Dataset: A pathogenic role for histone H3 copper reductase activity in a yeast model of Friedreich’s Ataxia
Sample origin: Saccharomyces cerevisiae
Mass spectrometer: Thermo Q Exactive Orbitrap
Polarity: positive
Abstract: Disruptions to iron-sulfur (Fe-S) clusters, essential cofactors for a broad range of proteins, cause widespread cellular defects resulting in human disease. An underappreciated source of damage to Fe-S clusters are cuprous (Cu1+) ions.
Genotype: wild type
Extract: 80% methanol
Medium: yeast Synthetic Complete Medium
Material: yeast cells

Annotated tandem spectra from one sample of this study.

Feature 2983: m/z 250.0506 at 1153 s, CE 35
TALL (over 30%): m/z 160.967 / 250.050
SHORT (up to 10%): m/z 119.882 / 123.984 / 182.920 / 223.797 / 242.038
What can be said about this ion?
Composition C7H17KNO4S+; not identified further. This ion alone may not settle the call. (p = 0.96).
Annotated peaks: m/z 160.967 C3H6KO3S+; m/z 250.050 precursor

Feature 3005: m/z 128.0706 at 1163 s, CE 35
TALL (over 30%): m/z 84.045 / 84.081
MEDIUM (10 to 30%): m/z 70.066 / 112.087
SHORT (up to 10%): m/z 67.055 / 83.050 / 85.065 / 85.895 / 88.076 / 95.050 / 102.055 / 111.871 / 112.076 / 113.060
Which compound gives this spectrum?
Composition C6H10NO2+; not identified further. (p = 0.99).
Annotated peaks: m/z 67.055 C5H7+; m/z 70.066 C4H8N+; m/z 84.045 C4H6NO+; m/z 84.081 C5H10N+; m/z 85.065 C5H9O+

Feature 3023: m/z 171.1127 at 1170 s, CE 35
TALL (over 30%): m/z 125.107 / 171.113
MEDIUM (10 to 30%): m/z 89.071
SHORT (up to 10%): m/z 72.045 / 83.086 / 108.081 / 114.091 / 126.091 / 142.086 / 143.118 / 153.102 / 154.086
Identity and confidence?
Composition C8H15N2O2+; not identified further. (p = 0.99).
Annotated peaks: m/z 72.045 C3H6NO+; m/z 83.086 C6H11+; m/z 89.071 C3H9N2O+; m/z 108.081 C7H10N+; m/z 114.091 C6H12NO+; m/z 125.107 C7H13N2+; m/z 126.091 C7H12NO+; m/z 142.086 C7H12NO2+; m/z 153.102 C8H13N2O+; m/z 154.086 C8H12NO2+; m/z 171.113 precursor
